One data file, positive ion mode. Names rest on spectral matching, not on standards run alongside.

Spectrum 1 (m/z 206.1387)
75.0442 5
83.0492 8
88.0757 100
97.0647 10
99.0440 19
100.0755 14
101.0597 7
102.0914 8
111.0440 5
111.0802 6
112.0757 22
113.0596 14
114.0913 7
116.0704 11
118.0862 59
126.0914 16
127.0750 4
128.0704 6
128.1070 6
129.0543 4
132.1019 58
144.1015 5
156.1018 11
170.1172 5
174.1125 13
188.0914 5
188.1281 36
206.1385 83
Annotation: Ion formula C9H20NO4+; adduct and structure open. Eluted at 53 s.

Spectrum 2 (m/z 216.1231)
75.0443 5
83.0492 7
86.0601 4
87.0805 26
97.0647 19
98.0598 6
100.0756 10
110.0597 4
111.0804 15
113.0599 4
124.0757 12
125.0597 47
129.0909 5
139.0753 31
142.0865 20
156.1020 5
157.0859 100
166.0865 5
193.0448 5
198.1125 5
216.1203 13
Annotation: Fragments: 157.0859 C8H13O3+, 139.0753 C8H11O2+, 125.0597 C7H9O2+, 87.0805 C5H11O+. Ion formula C10H18NO4+; adduct and structure open. Eluted at 73 s.

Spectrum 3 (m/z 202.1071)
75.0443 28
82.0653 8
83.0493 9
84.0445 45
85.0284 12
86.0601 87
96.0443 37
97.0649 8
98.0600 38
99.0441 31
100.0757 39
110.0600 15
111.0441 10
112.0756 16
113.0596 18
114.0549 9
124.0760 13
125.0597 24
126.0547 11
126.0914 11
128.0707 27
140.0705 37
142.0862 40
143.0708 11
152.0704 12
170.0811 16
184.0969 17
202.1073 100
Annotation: Main product ions: 142.0862 C7H12NO2+, 140.0705 C7H10NO2+, 100.0757 C5H10NO+, 98.0600 C5H8NO+, 86.0601 C4H8NO+, 84.0445 C4H6NO+. Ion formula C9H16NO4+; adduct and structure open. Eluted at 99 s.

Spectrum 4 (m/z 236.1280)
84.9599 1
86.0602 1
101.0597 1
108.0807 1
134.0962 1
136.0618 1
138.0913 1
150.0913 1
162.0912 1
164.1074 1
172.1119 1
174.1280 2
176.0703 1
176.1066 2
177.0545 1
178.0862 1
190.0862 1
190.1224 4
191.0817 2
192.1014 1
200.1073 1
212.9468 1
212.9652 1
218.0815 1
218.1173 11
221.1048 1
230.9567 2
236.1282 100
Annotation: Ion C13H18NO3+, likely [M+H]+ of C13H17NO3; structure open. Eluted at 108 s.
Possible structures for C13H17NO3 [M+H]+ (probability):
  Virosine B, O=C1C=C2CC3C(O)CC2(O1)C1CCCCN31 (0.19)
  O=C1C=C2CC(O)C3CC2(O1)C1CCCCN31 (0.08)
  CC1=CC2(CCCCN3C(=O)CCC32)OC1=O (0.07)
  O=C1C=C2C(O)CC3CC2(O1)C1CCCCN31 (0.06)
  none of these (0.60)

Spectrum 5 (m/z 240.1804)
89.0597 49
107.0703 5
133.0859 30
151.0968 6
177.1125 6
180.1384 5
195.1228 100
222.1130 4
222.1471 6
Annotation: Ion C10H26NO5+, likely [M+NH4]+ of C10H22O5; structure open. Class: Organooxygen compounds. Eluted at 109 s.
Possible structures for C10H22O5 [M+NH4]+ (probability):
  3,6,9,12-Tetraoxatetradecan-1-ol, CCOCCOCCOCCOCCO (0.43)
  none of these (0.57)

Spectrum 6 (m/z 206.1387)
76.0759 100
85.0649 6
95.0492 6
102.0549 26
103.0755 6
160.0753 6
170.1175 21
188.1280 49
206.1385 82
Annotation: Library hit: Dexpanthenol; C9H19NO4; [M+H]+; CC(C)(CO)C(O)C(=O)NCCCO. (Lipids and lipid-like molecules > Fatty Acyls). Eluted at 113 s.

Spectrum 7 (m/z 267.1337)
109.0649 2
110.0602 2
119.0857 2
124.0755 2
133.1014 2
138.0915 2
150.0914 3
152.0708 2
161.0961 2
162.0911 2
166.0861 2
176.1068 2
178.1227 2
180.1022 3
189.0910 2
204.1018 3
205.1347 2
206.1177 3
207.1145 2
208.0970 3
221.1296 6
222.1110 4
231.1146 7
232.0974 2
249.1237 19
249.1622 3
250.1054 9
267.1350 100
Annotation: Assigned ions: 249.1237 C13H17N2O3+, 204.1018 C12H14NO2+. Ion formula C13H19N2O4+; adduct and structure open. Eluted at 115 s.

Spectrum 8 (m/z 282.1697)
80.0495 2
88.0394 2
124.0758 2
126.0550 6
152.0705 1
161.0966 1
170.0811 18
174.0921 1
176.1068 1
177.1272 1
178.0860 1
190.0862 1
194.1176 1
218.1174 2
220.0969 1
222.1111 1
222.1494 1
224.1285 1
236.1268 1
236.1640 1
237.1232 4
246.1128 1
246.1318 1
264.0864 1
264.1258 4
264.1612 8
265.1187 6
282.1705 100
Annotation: Fragment formulas: 170.0811 C8H12NO3+, 126.0550 C6H8NO2+, 88.0394 C3H6NO2+, 80.0495 C5H6N+. Ion formula C15H24NO4+; adduct and structure open. Eluted at 115 s.

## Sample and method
Source given for the study: environmental samples
Acquired on: Q Exactive
Extract: solid phase extraction (PPL), methanol
Material: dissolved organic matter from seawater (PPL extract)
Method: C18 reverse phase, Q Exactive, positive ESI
Study: Lab ETNP 2017 and 2018
